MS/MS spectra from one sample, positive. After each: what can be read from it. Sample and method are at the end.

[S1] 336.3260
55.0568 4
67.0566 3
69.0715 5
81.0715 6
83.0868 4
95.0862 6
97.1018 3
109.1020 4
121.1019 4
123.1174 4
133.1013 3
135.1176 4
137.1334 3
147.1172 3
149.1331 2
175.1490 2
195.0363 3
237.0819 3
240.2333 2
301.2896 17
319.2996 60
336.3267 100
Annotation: Composition C22H42NO+; not identified further. tR 3.9 min.

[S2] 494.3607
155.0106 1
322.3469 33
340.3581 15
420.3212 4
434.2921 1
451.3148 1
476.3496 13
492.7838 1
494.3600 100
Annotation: Fragment formulas: 476.3496 C25H51NO5P+, 340.3581 C22H46NO+, 322.3469 C22H44N+. Lipid LPE O-20:1 (C25H52NO6P, [M+H]+); chains and positions are not fixed. tR 4.0 min.

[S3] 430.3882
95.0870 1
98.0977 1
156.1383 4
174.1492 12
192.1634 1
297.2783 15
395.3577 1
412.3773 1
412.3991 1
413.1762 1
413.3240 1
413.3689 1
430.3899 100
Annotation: C25H52NO4+; most likely C25H51NO4 as [M+H]+. No structure assigned. Class: Fatty Acyls. tR 4.1 min.
Ranked candidates for C25H51NO4 [M+H]+: CCCCCCCCCCCCCCCC(=O)OC(C)CN(CC(C)O)CC(C)O (in silico) 0.17 | none of these 0.83

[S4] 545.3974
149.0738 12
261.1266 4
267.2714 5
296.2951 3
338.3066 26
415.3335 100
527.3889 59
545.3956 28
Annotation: C29H57N2O5S+; most likely C29H56N2O5S as [M+H]+. No structure assigned. Class: Fatty Acyls. tR 4.2 min.
Ranked candidates for C29H56N2O5S [M+H]+: CCCCCCCCCCCCCCCCCC(=O)SCCNC(=O)CCNC(=O)C(O)C(C)(C)CO (in silico) 0.17 | none of these 0.83

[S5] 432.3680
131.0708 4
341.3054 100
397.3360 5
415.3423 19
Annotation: C24H50NO5+; most likely C24H46O5 as [M+NH4]+. No structure assigned. tR 4.4 min.

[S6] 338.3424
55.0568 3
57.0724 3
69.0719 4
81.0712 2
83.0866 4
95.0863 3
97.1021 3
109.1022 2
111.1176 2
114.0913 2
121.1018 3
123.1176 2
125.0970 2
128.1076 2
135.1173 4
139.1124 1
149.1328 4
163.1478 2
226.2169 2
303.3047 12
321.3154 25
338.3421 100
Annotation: The precursor loses H3N (ammonia) to 321.3154. C22H43NO, seen as [M+H]+: FA 22:1 amide. Double-bond position and branching are not determined. Compound class: fatty acid amide. tR 4.5 min.

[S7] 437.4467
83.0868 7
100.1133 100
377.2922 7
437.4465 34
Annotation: Fragment formulas: 100.1133 C6H14N+, 83.0868 C6H11+. C28H57N2O+; most likely C28H56N2O as [M+H]+. No structure assigned. tR 4.6 min.

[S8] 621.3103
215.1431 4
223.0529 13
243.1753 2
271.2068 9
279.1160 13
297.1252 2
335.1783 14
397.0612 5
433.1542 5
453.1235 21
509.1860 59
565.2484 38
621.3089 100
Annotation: Main product ions: 565.2484 C29H43O7P2+, 509.1860 C25H35O7P2+, 453.1235 C21H27O7P2+, 433.1542 C19H31O7P2+, 271.2068 C19H27O+, 223.0529 C11H12O3P+. C33H51O7P2+; most likely C33H50O7P2 as [M+H]+. No structure assigned. Class: Benzene and substituted derivatives. tR 4.8 min.
Ranked candidates for C33H50O7P2 [M+H]+: CC(C)(C)c1ccc(OP2OCC3(CO2)COP(=O)(Oc2ccc(C(C)(C)C)cc2C(C)(C)C)OC3)c(C(C)(C)C)c1 0.30 | CC(C)(C)c1ccc(OP2(=O)OCC3(CO2)COP(=O)(c2ccc(C(C)(C)C)cc2C(C)(C)C)OC3)c(C(C)(C)C)c1 (in silico) 0.04 | none of these 0.66

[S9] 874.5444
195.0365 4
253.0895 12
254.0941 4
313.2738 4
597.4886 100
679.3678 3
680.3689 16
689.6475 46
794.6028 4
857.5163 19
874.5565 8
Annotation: Fragments are those of a phosphatidylinositol. Mass fits PI 36:5, C45H77O13P, as [M+NH4]+. tR 4.8 min.

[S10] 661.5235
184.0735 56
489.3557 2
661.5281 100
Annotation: Level 3: SM 31:1;O2 | C36H73N2O6P | [M+H]+. Sum composition; the individual chains are not resolved. tR 4.8 min.

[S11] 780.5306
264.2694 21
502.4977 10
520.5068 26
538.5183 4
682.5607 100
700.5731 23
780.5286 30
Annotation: C40H78NO11S+; most likely C40H77NO11S as [M+H]+. No structure assigned. Class: Sphingolipids. tR 5.0 min.

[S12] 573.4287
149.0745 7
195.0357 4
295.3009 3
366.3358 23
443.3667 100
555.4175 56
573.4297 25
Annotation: C31H61N2O5S+; most likely C31H60N2O5S as [M+H]+. No structure assigned. Class: Fatty Acyls. tR 5.1 min.
Ranked candidates for C31H60N2O5S [M+H]+: CCCCCCCCCCCCCCCCCCCC(=O)SCCNC(=O)CCNC(=O)C(O)C(C)(C)CO (in silico) 0.21 | none of these 0.79

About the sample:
Source: Mus musculus
Study design: Male mice of three strains (BKS, BL6, BTBR) with wild-type or db/+ or ob/+ genotypes were fed a control diet or a 54% lard high-fat diet for about 32 weeks. Lipidomics of sciatic nerve was used to find lipid changes linked to diet-induced peripheral neuropathy.
Strain: BKS (C57BLKS/J)
Treatment: control diet
Method: QTOF positive mode
Material: sciatic nerve
Time: 36 weeks of age
Genotype: wild type
Project: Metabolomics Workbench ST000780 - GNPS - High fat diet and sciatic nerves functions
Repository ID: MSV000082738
